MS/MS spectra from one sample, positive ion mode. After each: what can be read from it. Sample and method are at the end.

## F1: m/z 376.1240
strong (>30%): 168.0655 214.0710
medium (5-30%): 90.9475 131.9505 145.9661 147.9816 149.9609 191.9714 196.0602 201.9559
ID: Likely formula C15H21NO10 ([M+H]+, ion C15H22NO10+). Estimated probability 0.94. Eluted at 1.0 min.
Peak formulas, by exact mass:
m/z 214.0710 C9H12NO5+
m/z 196.0602 C9H10NO4+
m/z 168.0655 C8H10NO3+

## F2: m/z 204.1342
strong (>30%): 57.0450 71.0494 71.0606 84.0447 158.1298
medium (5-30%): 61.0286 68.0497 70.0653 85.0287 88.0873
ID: Likely formula C8H17N3O3 ([M+H]+, ion C8H18N3O3+). Class: Hydroxy acids and derivatives. Estimated probability 0.95. Eluted at 1.0 min.
Peak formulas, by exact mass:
m/z 88.0873 C3H10N3+
m/z 85.0287 C4H5O2+
m/z 84.0447 C4H6NO+
m/z 71.0606 C3H7N2+
m/z 71.0494 C4H7O+
m/z 70.0653 C4H8N+
m/z 68.0497 C4H6N+
m/z 61.0286 C2H5O2+
m/z 57.0450 C2H5N2+
Structure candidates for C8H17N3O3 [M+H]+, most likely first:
CN=C(NC)NCCCC(O)C(=O)O (in silico): 19%
none of these: 81%

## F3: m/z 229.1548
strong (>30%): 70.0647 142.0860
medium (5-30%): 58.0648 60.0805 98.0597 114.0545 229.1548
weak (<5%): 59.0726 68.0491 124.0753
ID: The ion is C11H21N2O3+. Estimated probability 0.99. Eluted at 1.0 min.
Peak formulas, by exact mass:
m/z 229.1548 C11H21N2O3+ (precursor)
m/z 142.0860 C7H12NO2+ (C4H9NO lost)
m/z 124.0753 C7H10NO+
m/z 114.0545 C5H8NO2+
m/z 98.0597 C5H8NO+
m/z 70.0647 C4H8N+
m/z 60.0805 C3H10N+
m/z 58.0648 C3H8N+
Structure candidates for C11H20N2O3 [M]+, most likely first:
Tmap, CC(C(=O)N1CCCC1C(=O)[O-])[N+](C)(C)C: 30%
none of these: 70%

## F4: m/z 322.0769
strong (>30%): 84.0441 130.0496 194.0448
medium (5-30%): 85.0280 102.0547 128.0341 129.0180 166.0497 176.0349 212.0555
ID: Likely formula C11H15NO10 ([M+H]+, ion C11H16NO10+). Estimated probability 0.96. Eluted at 1.0 min.
Peak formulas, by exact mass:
m/z 212.0555 C9H10NO5+
m/z 194.0448 C9H8NO4+
m/z 166.0497 C8H8NO3+
m/z 130.0496 C5H8NO3+
m/z 129.0180 C5H5O4+
m/z 128.0341 C5H6NO3+
m/z 102.0547 C4H8NO2+
m/z 85.0280 C4H5O2+
m/z 84.0441 C4H6NO+
Structure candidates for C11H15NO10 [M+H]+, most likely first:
O=C(O)CCC(NC(=O)CC(O)(CC(=O)O)C(=O)O)C(=O)O: 30%
O=C(O)CCC(NC(=O)C(O)(CC(=O)O)CC(=O)O)C(=O)O: 23%
NC(CCC(=O)O)C(=O)OC(CC(=O)O)(CC(=O)O)C(=O)O: 5%
none of these: 42%

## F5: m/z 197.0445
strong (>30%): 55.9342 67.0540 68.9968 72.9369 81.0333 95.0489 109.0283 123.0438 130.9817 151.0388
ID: Likely formula C9H8O5 ([M+H]+, ion C9H9O5+). Estimated probability 0.84. Eluted at 1.1 min.
Peak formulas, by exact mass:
m/z 151.0388 C8H7O3+ (CH2O2 lost)
m/z 123.0438 C7H7O2+ (C2H2O3 lost)
m/z 109.0283 C6H5O2+ (C3H4O3 lost)
m/z 95.0489 C6H7O+
m/z 81.0333 C5H5O+
m/z 68.9968 C3HO2+
m/z 67.0540 C5H7+

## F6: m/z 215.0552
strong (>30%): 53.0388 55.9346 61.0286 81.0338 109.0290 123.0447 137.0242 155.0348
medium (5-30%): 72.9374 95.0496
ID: The ion is C9H11O6+. Another ion of the same compound would help confirm this. Estimated probability 0.96. Eluted at 1.1 min.
Peak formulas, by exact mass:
m/z 123.0447 C7H7O2+ (C2H4O4 lost)
m/z 109.0290 C6H5O2+
m/z 95.0496 C6H7O+
m/z 81.0338 C5H5O+
m/z 61.0286 C2H5O2+
m/z 53.0388 C4H5+

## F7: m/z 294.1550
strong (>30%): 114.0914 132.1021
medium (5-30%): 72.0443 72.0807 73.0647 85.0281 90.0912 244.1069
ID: Likely formula C12H23NO7 ([M+H]+, ion C12H24NO7+). Class: Organooxygen compounds. Estimated probability 0.99. Eluted at 1.2 min.
Peak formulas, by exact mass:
m/z 132.1021 C6H14NO2+
m/z 114.0914 C6H12NO+
m/z 90.0912 C4H12NO+
m/z 85.0281 C4H5O2+
m/z 73.0647 C4H9O+
m/z 72.0807 C4H10N+
m/z 72.0443 C3H6NO+
Structure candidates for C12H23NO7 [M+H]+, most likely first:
CC(=O)NCCCCOC1OC(CO)C(O)C(O)C1O (in silico): 16%
none of these: 84%

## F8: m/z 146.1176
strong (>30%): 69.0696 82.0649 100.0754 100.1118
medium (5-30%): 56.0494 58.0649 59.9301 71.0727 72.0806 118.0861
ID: The ion is C7H16NO2+. Estimated probability 1.00. Eluted at 1.3 min.
Peak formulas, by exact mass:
m/z 118.0861 C5H12NO2+ (C2H4 lost)
m/z 100.1118 C6H14N+ (CH2O2 lost)
m/z 100.0754 C5H10NO+ (C2H6O lost)
m/z 82.0649 C5H8N+ (C2H8O2 lost)
m/z 72.0806 C4H10N+ (C3H6O2 lost)
m/z 69.0696 C5H9+ (C2H7NO2 lost)
m/z 58.0649 C3H8N+ (C4H8O2 lost)
m/z 56.0494 C3H6N+ (C4H10O2 lost)

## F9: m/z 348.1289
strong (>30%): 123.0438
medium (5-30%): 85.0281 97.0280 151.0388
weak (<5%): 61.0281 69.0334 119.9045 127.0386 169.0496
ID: The ion is C14H22NO9+. Class: Organooxygen compounds. Estimated probability 1.00. Eluted at 1.3 min.
Peak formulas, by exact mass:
m/z 169.0496 C8H9O4+
m/z 151.0388 C8H7O3+
m/z 123.0438 C7H7O2+
m/z 97.0280 C5H5O2+
m/z 85.0281 C4H5O2+
m/z 69.0334 C4H5O+

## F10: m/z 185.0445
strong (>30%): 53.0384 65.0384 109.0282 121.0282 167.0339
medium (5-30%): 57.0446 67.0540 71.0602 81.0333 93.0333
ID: Likely formula C8H8O5 ([M+H]+, ion C8H9O5+). Estimated probability 0.83. Eluted at 1.3 min.
Peak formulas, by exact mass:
m/z 167.0339 C8H7O4+ (H2O lost)
m/z 121.0282 C7H5O2+ (CH2O2 + H2O lost)
m/z 109.0282 C6H5O2+ (C2H4O3 lost)
m/z 93.0333 C6H5O+ (C2H4O4 lost)
m/z 81.0333 C5H5O+
m/z 67.0540 C5H7+
m/z 65.0384 C5H5+
m/z 53.0384 C4H5+

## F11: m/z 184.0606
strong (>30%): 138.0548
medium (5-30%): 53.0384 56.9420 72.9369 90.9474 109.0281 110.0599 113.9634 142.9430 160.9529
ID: The ion is C8H10NO4+. Estimated probability 1.00. Eluted at 1.4 min.
Peak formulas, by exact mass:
m/z 138.0548 C7H8NO2+ (CH2O2 lost)
m/z 110.0599 C6H8NO+ (C2H2O3 lost)
m/z 109.0281 C6H5O2+ (C2H5NO2 lost)
m/z 53.0384 C4H5+
Structure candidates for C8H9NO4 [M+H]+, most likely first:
2-(4-methyl-2,6-dioxo-3H-pyridin-1-yl)acetic acid, CC1=CC(=O)N(CC(=O)O)C(=O)C1: 14%
none of these: 86%

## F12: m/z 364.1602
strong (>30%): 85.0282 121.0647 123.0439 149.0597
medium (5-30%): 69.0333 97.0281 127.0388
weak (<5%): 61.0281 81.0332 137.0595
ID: Likely formula C15H22O9 ([M+NH4]+, ion C15H26NO9+). Estimated probability 0.98. Eluted at 1.4 min.
Peak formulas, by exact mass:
m/z 149.0597 C9H9O2+
m/z 127.0388 C6H7O3+
m/z 123.0439 C7H7O2+
m/z 121.0647 C8H9O+
m/z 97.0281 C5H5O2+
m/z 85.0282 C4H5O2+
m/z 81.0332 C5H5O+
m/z 69.0333 C4H5O+

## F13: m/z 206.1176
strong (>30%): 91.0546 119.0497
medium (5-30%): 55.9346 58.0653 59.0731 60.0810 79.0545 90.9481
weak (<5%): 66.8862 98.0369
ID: The ion is C12H16NO2+. Estimated probability 0.98. Eluted at 1.5 min.
Peak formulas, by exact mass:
m/z 119.0497 C8H7O+ (C4H9NO lost)
m/z 91.0546 C7H7+
m/z 79.0545 C6H7+
m/z 60.0810 C3H10N+
m/z 58.0653 C3H8N+

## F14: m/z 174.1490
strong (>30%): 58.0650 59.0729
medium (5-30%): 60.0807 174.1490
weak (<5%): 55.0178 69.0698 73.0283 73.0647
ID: The ion is C9H20NO2+. Class: Carboxylic acids and derivatives. Estimated probability 1.00. Eluted at 1.6 min.
Peak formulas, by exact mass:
m/z 174.1490 C9H20NO2+ (precursor)
m/z 60.0807 C3H10N+
m/z 58.0650 C3H8N+

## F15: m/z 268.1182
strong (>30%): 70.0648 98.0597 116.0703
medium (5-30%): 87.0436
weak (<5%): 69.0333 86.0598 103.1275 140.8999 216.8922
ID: Tentative composition C13H18NO5+. Estimated probability 0.54. Eluted at 1.7 min.
Peak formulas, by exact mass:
m/z 116.0703 C5H10NO2+
m/z 98.0597 C5H8NO+
m/z 87.0436 C4H7O2+
m/z 70.0648 C4H8N+

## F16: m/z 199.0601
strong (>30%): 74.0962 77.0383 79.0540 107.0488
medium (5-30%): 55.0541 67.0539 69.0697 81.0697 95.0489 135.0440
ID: Likely formula C9H10O5 ([M+H]+, ion C9H11O5+). Estimated probability 0.95. Eluted at 1.8 min.
Peak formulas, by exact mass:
m/z 135.0440 C8H7O2+ (CH2O2 + H2O lost)
m/z 107.0488 C7H7O+ (C2H4O4 lost)
m/z 95.0489 C6H7O+
m/z 81.0697 C6H9+
m/z 79.0540 C6H7+
m/z 77.0383 C6H5+
m/z 69.0697 C5H9+
m/z 67.0539 C5H7+
m/z 55.0541 C4H7+

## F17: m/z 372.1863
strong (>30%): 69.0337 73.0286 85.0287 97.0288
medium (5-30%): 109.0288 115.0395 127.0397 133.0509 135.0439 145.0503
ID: Likely formula C14H26O10 ([M+NH4]+, ion C14H30NO10+). Estimated probability 0.95. Eluted at 2.2 min.
Peak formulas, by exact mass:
m/z 135.0439 C8H7O2+
m/z 115.0395 C5H7O3+
m/z 109.0288 C6H5O2+
m/z 97.0288 C5H5O2+
m/z 85.0287 C4H5O2+
m/z 73.0286 C3H5O2+
m/z 69.0337 C4H5O+
Structure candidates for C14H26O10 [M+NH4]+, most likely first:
CCCOC1OC(COC2OCC(O)C(O)C2O)C(O)C(O)C1O: 24%
CC(C)OC1OC(COC2OCC(O)C(O)C2O)C(O)C(O)C1O: 4%
none of these: 72%

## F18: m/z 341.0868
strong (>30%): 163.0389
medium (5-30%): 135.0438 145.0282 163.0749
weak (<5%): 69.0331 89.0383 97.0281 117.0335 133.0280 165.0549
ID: The ion is C15H17O9+. Estimated probability 0.98. Eluted at 2.3 min.
Peak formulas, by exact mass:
m/z 165.0549 C9H9O3+
m/z 163.0749 C10H11O2+
m/z 163.0389 C9H7O3+
m/z 145.0282 C9H5O2+
m/z 135.0438 C8H7O2+

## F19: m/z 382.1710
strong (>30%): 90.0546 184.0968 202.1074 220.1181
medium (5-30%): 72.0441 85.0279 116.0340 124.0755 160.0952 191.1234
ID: The ion is C15H28NO10+. Estimated probability 1.00. Eluted at 2.3 min.
Peak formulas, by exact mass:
m/z 220.1181 C9H18NO5+
m/z 202.1074 C9H16NO4+
m/z 184.0968 C9H14NO3+
m/z 124.0755 C7H10NO+
m/z 116.0340 C4H6NO3+
m/z 90.0546 C3H8NO2+
m/z 85.0279 C4H5O2+
m/z 72.0441 C3H6NO+

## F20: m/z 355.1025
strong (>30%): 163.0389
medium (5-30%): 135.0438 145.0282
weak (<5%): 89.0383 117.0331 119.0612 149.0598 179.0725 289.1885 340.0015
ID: Neutral formula C16H18O9 ([M+H]+); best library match Chlorogenic Acid, SMILES O=C(C=Cc1ccc(O)c(O)c1)OC1CC(O)(C(=O)O)CC(O)C1O. The spectrum does not separate it from Cryptochlorogenic acid (O=C(C=Cc1ccc(O)c(O)c1)OC1C(O)CC(O)(C(=O)O)CC1O). (Organooxygen compounds). Eluted at 2.6 min.
Peak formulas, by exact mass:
m/z 163.0389 C9H7O3+
m/z 145.0282 C9H5O2+
m/z 135.0438 C8H7O2+
m/z 117.0331 C8H5O+
m/z 89.0383 C7H5+

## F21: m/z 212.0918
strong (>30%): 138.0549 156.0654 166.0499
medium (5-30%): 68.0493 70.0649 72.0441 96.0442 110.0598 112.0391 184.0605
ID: Likely formula C10H13NO4 ([M+H]+, ion C10H14NO4+). Estimated probability 0.98. Eluted at 2.8 min.
Peak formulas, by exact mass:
m/z 184.0605 C8H10NO4+ (C2H4 lost)
m/z 166.0499 C8H8NO3+ (C2H6O lost)
m/z 156.0654 C7H10NO3+ (C3H4O lost)
m/z 138.0549 C7H8NO2+ (C3H6O2 lost)
m/z 112.0391 C5H6NO2+
m/z 110.0598 C6H8NO+
m/z 96.0442 C5H6NO+
m/z 72.0441 C3H6NO+
m/z 70.0649 C4H8N+
m/z 68.0493 C4H6N+

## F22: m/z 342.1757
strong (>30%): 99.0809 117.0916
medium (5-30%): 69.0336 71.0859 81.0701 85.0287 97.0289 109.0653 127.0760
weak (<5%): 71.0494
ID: Likely formula C13H24O9 ([M+NH4]+, ion C13H28NO9+). Class: Fatty Acyls. Estimated probability 0.95. Eluted at 2.9 min.
Peak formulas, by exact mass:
m/z 127.0760 C7H11O2+
m/z 117.0916 C6H13O2+
m/z 109.0653 C7H9O+
m/z 99.0809 C6H11O+
m/z 97.0289 C5H5O2+
m/z 85.0287 C4H5O2+
m/z 81.0701 C6H9+
m/z 71.0859 C5H11+
m/z 69.0336 C4H5O+

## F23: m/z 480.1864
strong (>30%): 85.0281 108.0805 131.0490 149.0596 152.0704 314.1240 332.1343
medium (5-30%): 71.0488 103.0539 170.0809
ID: The ion is C23H30NO10+. Estimated probability 0.95. Eluted at 2.9 min.
Peak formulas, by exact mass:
m/z 332.1343 C14H22NO8+
m/z 170.0809 C8H12NO3+
m/z 152.0704 C8H10NO2+
m/z 149.0596 C9H9O2+
m/z 131.0490 C9H7O+
m/z 108.0805 C7H10N+
m/z 103.0539 C8H7+
m/z 85.0281 C4H5O2+
m/z 71.0488 C4H7O+

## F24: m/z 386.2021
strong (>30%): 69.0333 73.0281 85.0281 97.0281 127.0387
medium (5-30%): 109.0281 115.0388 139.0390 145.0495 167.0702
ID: Likely formula C15H28O10 ([M+NH4]+, ion C15H32NO10+). Estimated probability 0.97. Eluted at 3.0 min.
Peak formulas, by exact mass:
m/z 167.0702 C9H11O3+
m/z 145.0495 C6H9O4+
m/z 139.0390 C7H7O3+
m/z 127.0387 C6H7O3+
m/z 115.0388 C5H7O3+
m/z 109.0281 C6H5O2+
m/z 97.0281 C5H5O2+
m/z 85.0281 C4H5O2+
m/z 73.0281 C3H5O2+
m/z 69.0333 C4H5O+

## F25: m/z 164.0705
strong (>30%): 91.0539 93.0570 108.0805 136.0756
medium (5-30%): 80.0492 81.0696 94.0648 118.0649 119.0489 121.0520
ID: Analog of 7-Amino-4-methylcoumarin (Cc1cc(=O)oc2cc(N)ccc12); mass difference -12.0000, -C. Ion C9H10NO2+, neutral C9H9NO2. The link is tentative. Eluted at 3.2 min.
Peak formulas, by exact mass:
m/z 136.0756 C8H10NO+ (CO lost)
m/z 121.0520 C7H7NO+•
m/z 119.0489 C8H7O+ (CH3NO lost)
m/z 118.0649 C8H8N+ (CH2O2 lost)
m/z 108.0805 C7H10N+ (C2O2 lost)
m/z 94.0648 C6H8N+ (C3H2O2 lost)
m/z 93.0570 C6H7N+•
m/z 91.0539 C7H7+ (C2H3NO2 lost)
m/z 81.0696 C6H9+ (C3HNO2 lost)
m/z 80.0492 C5H6N+ (C4H4O2 lost)

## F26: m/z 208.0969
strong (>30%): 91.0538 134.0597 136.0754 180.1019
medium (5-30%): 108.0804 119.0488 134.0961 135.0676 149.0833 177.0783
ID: Likely formula C11H13NO3 ([M+H]+, ion C11H14NO3+). Estimated probability 0.82. Eluted at 3.2 min.
Peak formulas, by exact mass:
m/z 180.1019 C10H14NO2+ (CO lost)
m/z 177.0783 C10H11NO2+•
m/z 149.0833 C9H11NO+•
m/z 136.0754 C8H10NO+ (C3H4O2 lost)
m/z 135.0676 C8H9NO+•
m/z 134.0961 C9H12N+ (C2H2O3 lost)
m/z 134.0597 C8H8NO+ (C3H6O2 lost)
m/z 119.0488 C8H7O+ (C3H7NO2 lost)
m/z 108.0804 C7H10N+
m/z 91.0538 C7H7+

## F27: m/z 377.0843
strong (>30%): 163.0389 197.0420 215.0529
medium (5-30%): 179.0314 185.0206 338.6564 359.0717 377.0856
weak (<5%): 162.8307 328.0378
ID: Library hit: Chlorogenic Acid; C16H18O9; [M+Na]+; O=C(C=Cc1ccc(O)c(O)c1)OC1CC(O)(C(=O)O)CC(O)C1O. Eluted at 3.2 min.
Peak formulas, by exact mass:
m/z 377.0856 C16H18NaO9+ (precursor)
m/z 359.0717 C16H16NaO8+ (H2O lost)
m/z 215.0529 C7H12NaO6+
m/z 197.0420 C7H10NaO5+
m/z 185.0206 C9H6NaO3+
m/z 179.0314 C7H8NaO4+
m/z 163.0389 C9H7O3+ caffeoyl acylium

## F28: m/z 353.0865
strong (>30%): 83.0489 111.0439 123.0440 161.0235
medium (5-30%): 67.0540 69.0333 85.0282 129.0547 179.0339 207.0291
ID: Likely formula C16H16O9 ([M+H]+, ion C16H17O9+). Estimated probability 0.85. Eluted at 3.2 min.
Peak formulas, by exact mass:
m/z 207.0291 C10H7O5+
m/z 179.0339 C9H7O4+
m/z 161.0235 C9H5O3+
m/z 129.0547 C6H9O3+
m/z 123.0440 C7H7O2+
m/z 111.0439 C6H7O2+
m/z 85.0282 C4H5O2+
m/z 83.0489 C5H7O+
m/z 69.0333 C4H5O+
m/z 67.0540 C5H7+
Structure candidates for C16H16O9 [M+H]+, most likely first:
Chlorogenoquinone (Not validated), O=C(C=CC1=CC(=O)C(=O)C=C1)OC1CC(O)(C(=O)O)CC(O)C1O: 17%
none of these: 83%

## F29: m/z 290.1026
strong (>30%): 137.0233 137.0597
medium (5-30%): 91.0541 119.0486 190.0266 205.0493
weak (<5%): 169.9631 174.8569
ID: The ion is C15H16NO5+. Estimated probability 1.00. Eluted at 3.3 min.
Peak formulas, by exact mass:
m/z 205.0493 C11H9O4+ (C4H7NO lost)
m/z 137.0597 C8H9O2+
m/z 137.0233 C7H5O3+
m/z 119.0486 C8H7O+
m/z 91.0541 C7H7+

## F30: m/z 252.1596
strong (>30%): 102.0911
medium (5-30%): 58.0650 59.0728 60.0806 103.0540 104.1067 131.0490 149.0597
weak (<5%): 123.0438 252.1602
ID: Likely formula C14H22NO3 ([M]+, ion C14H22NO3+). Estimated probability 0.94. Eluted at 3.3 min.
Peak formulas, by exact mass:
m/z 252.1602 C14H22NO3+ (precursor)
m/z 149.0597 C9H9O2+
m/z 131.0490 C9H7O+
m/z 104.1067 C5H14NO+
m/z 103.0540 C8H7+
m/z 102.0911 C5H12NO+
m/z 60.0806 C3H10N+
m/z 58.0650 C3H8N+
Structure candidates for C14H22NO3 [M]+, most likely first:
C[N+](C)(C)CCOCC=Cc1ccc(O)c(O)c1 (in silico): 11%
none of these: 89%

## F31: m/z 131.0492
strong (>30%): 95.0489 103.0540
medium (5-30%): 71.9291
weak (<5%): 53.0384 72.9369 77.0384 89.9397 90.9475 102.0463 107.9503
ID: The ion is C9H7O+. Estimated probability 1.00. Possibly an in-source product of F30. Eluted at 3.3 min.
Peak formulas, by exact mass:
m/z 103.0540 C8H7+ (CO lost)
m/z 77.0384 C6H5+ (C3H2O lost)

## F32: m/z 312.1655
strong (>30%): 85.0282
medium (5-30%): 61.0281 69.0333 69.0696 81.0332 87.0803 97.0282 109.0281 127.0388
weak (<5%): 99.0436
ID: Likely formula C12H22O8 ([M+NH4]+, ion C12H26NO8+). Estimated probability 0.95. Eluted at 3.4 min.
Peak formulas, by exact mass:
m/z 127.0388 C6H7O3+
m/z 109.0281 C6H5O2+
m/z 99.0436 C5H7O2+
m/z 97.0282 C5H5O2+
m/z 87.0803 C5H11O+
m/z 85.0282 C4H5O2+
m/z 81.0332 C5H5O+
m/z 69.0696 C5H9+
m/z 69.0333 C4H5O+
m/z 61.0281 C2H5O2+

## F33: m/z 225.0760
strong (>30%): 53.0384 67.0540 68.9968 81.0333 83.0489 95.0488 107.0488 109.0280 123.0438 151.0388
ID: Likely formula C11H12O5 ([M+H]+, ion C11H13O5+). Estimated probability 0.90. Eluted at 3.6 min.
Peak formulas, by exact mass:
m/z 151.0388 C8H7O3+ (C3H6O2 lost)
m/z 123.0438 C7H7O2+
m/z 109.0280 C6H5O2+
m/z 107.0488 C7H7O+
m/z 95.0488 C6H7O+
m/z 83.0489 C5H7O+
m/z 81.0333 C5H5O+
m/z 68.9968 C3HO2+
m/z 67.0540 C5H7+
m/z 53.0384 C4H5+

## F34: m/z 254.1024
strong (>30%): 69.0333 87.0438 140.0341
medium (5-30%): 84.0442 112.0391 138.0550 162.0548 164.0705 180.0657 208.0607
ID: The ion is C12H16NO5+. Estimated probability 1.00. Eluted at 3.8 min.
Peak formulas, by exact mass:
m/z 208.0607 C10H10NO4+ (C2H6O lost)
m/z 180.0657 C9H10NO3+ (C3H6O2 lost)
m/z 164.0705 C9H10NO2+ (C3H6O3 lost)
m/z 162.0548 C9H8NO2+ (C3H8O3 lost)
m/z 140.0341 C6H6NO3+
m/z 138.0550 C7H8NO2+
m/z 112.0391 C5H6NO2+
m/z 87.0438 C4H7O2+
m/z 84.0442 C4H6NO+
m/z 69.0333 C4H5O+

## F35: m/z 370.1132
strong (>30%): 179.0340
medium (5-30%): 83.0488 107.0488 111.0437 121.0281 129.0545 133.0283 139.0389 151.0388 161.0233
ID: The ion is C16H20NO9+. Estimated probability 1.00. Eluted at 3.8 min.
Peak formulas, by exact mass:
m/z 179.0340 C9H7O4+
m/z 161.0233 C9H5O3+
m/z 151.0388 C8H7O3+
m/z 139.0389 C7H7O3+
m/z 133.0283 C8H5O2+
m/z 129.0545 C6H9O3+
m/z 121.0281 C7H5O2+
m/z 111.0437 C6H7O2+
m/z 107.0488 C7H7O+
m/z 83.0488 C5H7O+

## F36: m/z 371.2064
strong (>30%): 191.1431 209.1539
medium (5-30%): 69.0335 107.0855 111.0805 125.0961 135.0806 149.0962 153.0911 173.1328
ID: Likely formula C19H30O7 ([M+H]+, ion C19H31O7+). Estimated probability 0.90. Eluted at 3.8 min.
Peak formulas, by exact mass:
m/z 209.1539 C13H21O2+
m/z 191.1431 C13H19O+
m/z 173.1328 C13H17+
m/z 153.0911 C9H13O2+
m/z 149.0962 C10H13O+
m/z 135.0806 C9H11O+
m/z 125.0961 C8H13O+
m/z 111.0805 C7H11O+
m/z 107.0855 C8H11+
m/z 69.0335 C4H5O+

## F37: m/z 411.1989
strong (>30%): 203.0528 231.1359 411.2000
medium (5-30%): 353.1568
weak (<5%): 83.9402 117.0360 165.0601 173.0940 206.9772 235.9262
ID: Likely formula C19H32O8 ([M+Na]+, ion C19H32NaO8+). Estimated probability 0.97. Eluted at 3.8 min.
Peak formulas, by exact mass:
m/z 411.2000 C19H32NaO8+ (precursor)
m/z 353.1568 C16H26NaO7+ (C3H6O lost)
m/z 231.1359 C13H20NaO2+
m/z 203.0528 C6H12NaO6+
m/z 173.0940 C10H14NaO+
Structure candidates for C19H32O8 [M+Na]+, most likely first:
CC(=O)CC(O)C1=C(C)CC(OC2OC(CO)C(O)C(O)C2O)CC1(C)C (in silico): 6%
CC(=O)CCC1=C(C)C(OC2OC(CO)C(O)C(O)C2O)C(O)CC1(C)C: 3%
Rehmaionoside C, CC(=O)C=CC1(O)C(C)(C)CCCC1(C)OC1OC(CO)C(O)C(O)C1O: 3%
none of these: 88%

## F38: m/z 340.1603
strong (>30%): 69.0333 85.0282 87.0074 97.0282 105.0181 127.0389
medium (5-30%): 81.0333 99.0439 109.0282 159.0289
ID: Likely formula C13H22O9 ([M+NH4]+, ion C13H26NO9+). Estimated probability 0.97. Eluted at 3.9 min.
Peak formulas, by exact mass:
m/z 159.0289 C6H7O5+
m/z 127.0389 C6H7O3+
m/z 109.0282 C6H5O2+
m/z 105.0181 C3H5O4+
m/z 99.0439 C5H7O2+
m/z 97.0282 C5H5O2+
m/z 87.0074 C3H3O3+
m/z 85.0282 C4H5O2+
m/z 81.0333 C5H5O+
m/z 69.0333 C4H5O+
Structure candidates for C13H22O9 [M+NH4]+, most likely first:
CCCCOC1OC(COC(=O)CC(=O)O)C(O)C(O)C1O (in silico): 11%
CC(C)COC1OC(COC(=O)CC(=O)O)C(O)C(O)C1O (in silico): 3%
none of these: 86%

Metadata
Source: Piper
MS platform: Orbitrap ID-X
Preparation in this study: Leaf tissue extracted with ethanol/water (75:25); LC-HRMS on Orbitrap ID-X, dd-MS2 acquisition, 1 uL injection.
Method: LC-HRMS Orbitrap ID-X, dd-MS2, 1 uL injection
Extract: ethanol/water 75:25
Material: leaf
Title: Piper Plants LC-HRMS Screening
MassIVE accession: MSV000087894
